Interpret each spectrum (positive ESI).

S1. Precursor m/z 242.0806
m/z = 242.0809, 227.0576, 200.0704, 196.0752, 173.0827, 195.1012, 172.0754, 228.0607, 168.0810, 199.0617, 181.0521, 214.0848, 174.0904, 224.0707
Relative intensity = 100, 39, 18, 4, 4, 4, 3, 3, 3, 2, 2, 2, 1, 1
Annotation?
C14H12NO3+; most likely C14H11NO3 as [M+H]+. No structure assigned. Likely class: Quinolines and derivatives. (p = 0.99). It comes off at 5.1 min.
Peak formulas, by exact mass: m/z 168.0810 C12H10N+ loss of C2H2O3; m/z 172.0754 C11H10NO+ loss of C3H2O2; m/z 196.0752 C13H10NO+ loss of CH2O2; m/z 200.0704 C12H10NO2+ loss of C2H2O; m/z 227.0576 C13H9NO3+•; m/z 242.0809 C14H12NO3+ precursor
Ranked candidates for C14H11NO3 [M+H]+: 1,3-dihydroxy-N-methylacridone, Cn1c2ccccc2c(=O)c2c(O)cc(O)cc21 (49%); 3,8-dihydroxy-5-methylphenanthridin-6-one, Cn1c(=O)c2cc(O)ccc2c2ccc(O)cc21 (6%); 1,3-dihydroxy-8-methyl-10H-acridin-9-one, Cc1cccc2[nH]c3cc(O)cc(O)c3c(=O)c12 (5%); something else (40%)

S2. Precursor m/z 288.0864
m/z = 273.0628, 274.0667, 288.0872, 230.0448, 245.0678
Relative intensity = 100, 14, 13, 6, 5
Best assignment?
C15H14NO5+; most likely C15H13NO5 as [M+H]+. No structure assigned. (p = 1.00). It comes off at 5.1 min.
Peak formulas, by exact mass: m/z 230.0448 C12H8NO4+ loss of C3H6O; m/z 273.0628 C14H11NO5+•; m/z 288.0872 C15H14NO5+ precursor

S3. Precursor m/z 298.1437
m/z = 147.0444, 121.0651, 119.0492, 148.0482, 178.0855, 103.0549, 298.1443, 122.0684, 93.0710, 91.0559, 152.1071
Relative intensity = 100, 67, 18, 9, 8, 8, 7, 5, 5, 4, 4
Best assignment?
Ion formula C18H20NO3+; adduct and structure open. (p = 1.00). It comes off at 4.6 min.
Peak formulas, by exact mass: m/z 103.0549 C8H7+; m/z 119.0492 C8H7O+; m/z 121.0651 C8H9O+; m/z 147.0444 C9H7O2+; m/z 178.0855 C10H12NO2+; m/z 298.1443 C18H20NO3+ precursor

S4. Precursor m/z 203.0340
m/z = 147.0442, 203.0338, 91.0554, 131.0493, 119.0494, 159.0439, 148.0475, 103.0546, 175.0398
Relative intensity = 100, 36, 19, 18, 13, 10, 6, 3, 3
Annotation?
C11H7O4+; most likely C11H6O4 as [M+H]+. No structure assigned. (p = 1.00). It comes off at 8.0 min.
Peak formulas, by exact mass: m/z 119.0494 C8H7O+ loss of C3O3; m/z 131.0493 C9H7O+ loss of C2O3; m/z 147.0442 C9H7O2+ loss of C2O2; m/z 159.0439 C10H7O2+ loss of CO2; m/z 203.0338 C11H7O4+ precursor
Ranked candidates for C11H6O4 [M+H]+: Xanthotoxol, O=c1ccc2cc3ccoc3c(O)c2o1 (30%); Bergaptol, O=c1ccc2c(O)c3ccoc3cc2o1 (8%); something else (62%)

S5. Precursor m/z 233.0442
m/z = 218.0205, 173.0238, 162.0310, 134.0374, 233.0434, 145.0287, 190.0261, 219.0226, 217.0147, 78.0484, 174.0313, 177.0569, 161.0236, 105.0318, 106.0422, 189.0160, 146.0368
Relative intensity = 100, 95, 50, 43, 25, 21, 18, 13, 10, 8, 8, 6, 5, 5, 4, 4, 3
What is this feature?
Ion formula C12H9O5+; adduct and structure open. Likely class: Coumarins and derivatives. (p = 1.00). It comes off at 8.0 min.
Peak formulas, by exact mass: m/z 145.0287 C9H5O2+ loss of C3H4O3; m/z 161.0236 C9H5O3+ loss of C3H4O2; m/z 162.0310 C9H6O3+•; m/z 190.0261 C10H6O4+•; m/z 218.0205 C11H6O5+•; m/z 233.0434 C12H9O5+ precursor

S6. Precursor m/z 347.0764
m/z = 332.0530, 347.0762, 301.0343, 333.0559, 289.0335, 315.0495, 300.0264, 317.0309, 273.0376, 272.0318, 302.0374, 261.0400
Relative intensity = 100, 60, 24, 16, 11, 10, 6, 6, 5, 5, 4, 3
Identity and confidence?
Neutral formula C17H14O8 ([M+H]+); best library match Limocitrin, SMILES COc1cc(-c2oc3c(OC)c(O)cc(O)c3c(=O)c2O)ccc1O. Class: Phenylpropanoids and polyketides > Flavonoids. It comes off at 5.1 min.
Peak formulas, by exact mass: m/z 261.0400 C13H9O6+ loss of C4H6O2; m/z 301.0343 C15H9O7+ loss of C2H6O; m/z 315.0495 C16H11O7+ loss of CH4O; m/z 332.0530 C16H12O8+•; m/z 347.0762 C17H15O8+ precursor

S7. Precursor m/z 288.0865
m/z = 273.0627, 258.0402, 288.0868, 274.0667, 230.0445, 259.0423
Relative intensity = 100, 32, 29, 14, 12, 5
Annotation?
C15H14NO5+; most likely C15H13NO5 as [M+H]+. No structure assigned. (p = 0.96). It comes off at 4.8 min.
Peak formulas, by exact mass: m/z 230.0445 C12H8NO4+ loss of C3H6O; m/z 258.0402 C13H8NO5+ loss of C2H6; m/z 273.0627 C14H11NO5+•; m/z 288.0868 C15H14NO5+ precursor

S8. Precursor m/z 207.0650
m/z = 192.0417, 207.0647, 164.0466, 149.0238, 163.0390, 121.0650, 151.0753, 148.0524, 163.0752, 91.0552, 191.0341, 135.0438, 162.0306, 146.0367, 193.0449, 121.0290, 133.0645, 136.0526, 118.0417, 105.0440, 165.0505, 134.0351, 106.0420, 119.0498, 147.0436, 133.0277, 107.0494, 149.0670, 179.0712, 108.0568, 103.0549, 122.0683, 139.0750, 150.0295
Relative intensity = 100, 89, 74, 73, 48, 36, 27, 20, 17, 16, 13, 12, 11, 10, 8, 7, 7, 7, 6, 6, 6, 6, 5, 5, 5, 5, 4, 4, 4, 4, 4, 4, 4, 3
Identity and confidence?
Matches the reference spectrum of Citropten. Formula C11H10O4, ion [M+H]+, structure COc1cc(OC)c2ccc(=O)oc2c1. Class: Coumarins and derivatives. It comes off at 5.1 min.
Peak formulas, by exact mass: m/z 91.0552 C7H7+; m/z 103.0549 C8H7+; m/z 107.0494 C7H7O+; m/z 119.0498 C8H7O+ loss of C3H4O3; m/z 121.0290 C7H5O2+ loss of C4H6O2; m/z 121.0650 C8H9O+ loss of C3H2O3; m/z 133.0277 C8H5O2+ loss of C3H6O2; m/z 133.0645 C9H9O+ loss of C2H2O3; m/z 135.0438 C8H7O2+ loss of C3H4O2; m/z 146.0367 C9H6O2+•; m/z 147.0436 C9H7O2+ loss of C2H4O2; m/z 148.0524 C9H8O2+•; m/z 149.0238 C8H5O3+ loss of C3H6O; m/z 151.0753 C9H11O2+ loss of C2O2; m/z 162.0306 C9H6O3+•; m/z 163.0390 C9H7O3+ loss of C2H4O; m/z 163.0752 C10H11O2+ loss of CO2; m/z 164.0466 C9H8O3+•; m/z 179.0712 C10H11O3+ loss of CO; m/z 191.0341 C10H7O4+ loss of CH4; m/z 192.0417 C10H8O4+•; m/z 207.0647 C11H11O4+ precursor

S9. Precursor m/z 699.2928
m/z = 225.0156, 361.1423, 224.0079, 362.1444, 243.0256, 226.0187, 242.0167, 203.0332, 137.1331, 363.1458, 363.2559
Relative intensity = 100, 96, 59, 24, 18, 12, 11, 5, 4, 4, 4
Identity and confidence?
Ion formula C42H44NaO8+; adduct and structure open. Likely class: Prenol lipids. (p = 0.98). It comes off at 7.7 min.
Peak formulas, by exact mass: m/z 137.1331 C10H17+; m/z 203.0332 C11H7O4+; m/z 225.0156 C11H6NaO4+; m/z 361.1423 C21H22NaO4+

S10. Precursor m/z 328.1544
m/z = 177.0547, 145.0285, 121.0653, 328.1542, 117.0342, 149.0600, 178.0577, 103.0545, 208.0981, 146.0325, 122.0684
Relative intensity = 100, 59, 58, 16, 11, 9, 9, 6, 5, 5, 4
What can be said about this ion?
Ion formula C19H22NO4+; adduct and structure open. Likely class: Cinnamic acids and derivatives. (p = 1.00). It comes off at 4.6 min.
Peak formulas, by exact mass: m/z 103.0545 C8H7+; m/z 117.0342 C8H5O+; m/z 121.0653 C8H9O+; m/z 145.0285 C9H5O2+; m/z 149.0600 C9H9O2+; m/z 177.0547 C10H9O3+; m/z 208.0981 C11H14NO3+; m/z 328.1542 C19H22NO4+ precursor

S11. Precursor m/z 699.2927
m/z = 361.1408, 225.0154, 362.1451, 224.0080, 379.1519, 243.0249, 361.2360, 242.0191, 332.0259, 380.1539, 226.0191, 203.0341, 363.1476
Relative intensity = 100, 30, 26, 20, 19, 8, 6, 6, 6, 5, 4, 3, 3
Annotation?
Ion formula C42H44NaO8+; adduct and structure open. Likely class: Prenol lipids. (p = 0.98). It comes off at 8.0 min.
Peak formulas, by exact mass: m/z 225.0154 C11H6NaO4+; m/z 361.1408 C21H22NaO4+; m/z 379.1519 C21H24NaO5+

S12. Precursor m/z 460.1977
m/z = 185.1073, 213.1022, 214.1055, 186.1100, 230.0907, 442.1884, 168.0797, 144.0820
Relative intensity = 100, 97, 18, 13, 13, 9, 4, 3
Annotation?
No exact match. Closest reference: Scequinadoline I, CC(C)C1(O)NC(=O)C(CC2(O)c3ccccc3N3C(=O)C(C)(C)NC32)n2c1nc1ccccc1c2=O ([M+H-H2O]+ 486.2136), shifted by -26.0157 (-C2H2). Ion formula C25H26N5O4+. It comes off at 4.7 min.
Peak formulas, by exact mass: m/z 185.1073 C12H13N2+; m/z 213.1022 C13H13N2O+; m/z 442.1884 C25H24N5O3+ loss of H2O

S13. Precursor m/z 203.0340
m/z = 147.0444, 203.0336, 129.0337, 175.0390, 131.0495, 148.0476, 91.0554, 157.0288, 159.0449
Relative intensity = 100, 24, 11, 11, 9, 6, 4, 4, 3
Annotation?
Ion formula C11H7O4+; adduct and structure open. (p = 1.00). It comes off at 7.7 min.
Peak formulas, by exact mass: m/z 129.0337 C9H5O+ loss of C2H2O3; m/z 131.0495 C9H7O+ loss of C2O3; m/z 147.0444 C9H7O2+ loss of C2O2; m/z 175.0390 C10H7O3+ loss of CO; m/z 203.0336 C11H7O4+ precursor

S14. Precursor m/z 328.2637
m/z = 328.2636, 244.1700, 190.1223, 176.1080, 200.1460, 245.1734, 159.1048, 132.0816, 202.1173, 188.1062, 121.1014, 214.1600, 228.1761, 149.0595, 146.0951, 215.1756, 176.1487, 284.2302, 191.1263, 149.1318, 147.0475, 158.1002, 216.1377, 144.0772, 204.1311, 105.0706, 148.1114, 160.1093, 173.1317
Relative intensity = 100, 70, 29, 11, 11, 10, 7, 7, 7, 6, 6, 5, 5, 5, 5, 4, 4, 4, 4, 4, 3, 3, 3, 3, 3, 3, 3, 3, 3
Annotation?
Ion formula C22H34NO+; adduct and structure open. (p = 0.99). It comes off at 5.9 min.
Peak formulas, by exact mass: m/z 105.0706 C8H9+; m/z 121.1014 C9H13+; m/z 132.0816 C9H10N+; m/z 148.1114 C10H14N+; m/z 149.1318 C11H17+; m/z 176.1080 C11H14NO+; m/z 190.1223 C12H16NO+; m/z 214.1600 C15H20N+; m/z 216.1377 C14H18NO+; m/z 244.1700 C16H22NO+ loss of C6H12; m/z 328.2636 C22H34NO+ precursor

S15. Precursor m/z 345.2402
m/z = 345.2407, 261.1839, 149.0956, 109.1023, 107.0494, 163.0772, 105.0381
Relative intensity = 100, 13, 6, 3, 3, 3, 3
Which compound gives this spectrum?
Unknown. It comes off at 6.4 min.

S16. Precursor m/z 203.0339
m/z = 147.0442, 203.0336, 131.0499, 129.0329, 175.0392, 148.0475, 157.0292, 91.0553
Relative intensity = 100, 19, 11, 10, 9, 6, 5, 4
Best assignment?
Ion formula C11H7O4+; adduct and structure open. Likely class: Coumarins and derivatives. (p = 1.00). It comes off at 7.7 min.
Peak formulas, by exact mass: m/z 129.0329 C9H5O+ loss of C2H2O3; m/z 131.0499 C9H7O+ loss of C2O3; m/z 147.0442 C9H7O2+ loss of C2O2; m/z 175.0392 C10H7O3+ loss of CO; m/z 203.0336 C11H7O4+ precursor

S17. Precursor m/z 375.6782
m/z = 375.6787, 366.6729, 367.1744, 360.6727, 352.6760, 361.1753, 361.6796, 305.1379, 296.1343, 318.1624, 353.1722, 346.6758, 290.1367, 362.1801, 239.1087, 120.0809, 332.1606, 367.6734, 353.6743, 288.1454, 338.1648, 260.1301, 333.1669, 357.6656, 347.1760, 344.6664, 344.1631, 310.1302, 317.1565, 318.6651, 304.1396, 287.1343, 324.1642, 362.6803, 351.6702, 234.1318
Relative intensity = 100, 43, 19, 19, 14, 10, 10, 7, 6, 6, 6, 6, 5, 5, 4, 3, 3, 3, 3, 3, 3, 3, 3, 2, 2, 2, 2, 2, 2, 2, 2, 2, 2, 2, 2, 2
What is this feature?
No annotation. It comes off at 5.3 min.

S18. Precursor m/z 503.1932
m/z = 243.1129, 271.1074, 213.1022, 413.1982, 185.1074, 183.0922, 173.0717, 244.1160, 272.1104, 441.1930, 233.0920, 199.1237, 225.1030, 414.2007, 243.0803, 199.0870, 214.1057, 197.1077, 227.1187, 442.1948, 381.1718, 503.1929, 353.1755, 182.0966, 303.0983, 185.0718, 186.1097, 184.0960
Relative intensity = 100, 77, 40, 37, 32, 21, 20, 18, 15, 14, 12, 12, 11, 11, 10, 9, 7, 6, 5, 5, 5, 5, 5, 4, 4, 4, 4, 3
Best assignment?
C27H27N4O6+; most likely C27H26N4O6 as [M+H]+. No structure assigned. Likely class: Carboxylic acids and derivatives. (p = 0.95). It comes off at 5.8 min.
Peak formulas, by exact mass: m/z 173.0717 C10H9N2O+; m/z 183.0922 C12H11N2+; m/z 185.1074 C12H13N2+; m/z 197.1077 C13H13N2+; m/z 199.0870 C12H11N2O+; m/z 199.1237 C13H15N2+; m/z 213.1022 C13H13N2O+; m/z 225.1030 C14H13N2O+; m/z 227.1187 C14H15N2O+; m/z 233.0920 C12H13N2O3+; m/z 243.0803 C18H11O+; m/z 243.1129 C14H15N2O2+; m/z 271.1074 C15H15N2O3+; m/z 381.1718 C24H21N4O+; m/z 413.1982 C25H25N4O2+ loss of C2H2O4; m/z 441.1930 C26H25N4O3+ loss of CH2O3; m/z 503.1929 C27H27N4O6+ precursor
Ranked candidates for C27H26N4O6 [M+H]+: CC(=O)OC(C)c1nc2ccccc2c(=O)n1C1CC2(OC1=O)c1ccccc1N1C(=O)C(C)(C)NC12 (35%); something else (65%)

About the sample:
Source given for the study: food metagenome
Acquired on: maXis
Material: food and beverage
Extract: ethanol
Method: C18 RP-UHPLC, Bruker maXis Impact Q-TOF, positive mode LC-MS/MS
Data set: Global Foodomics dataset 3500
Keywords: food
MassIVE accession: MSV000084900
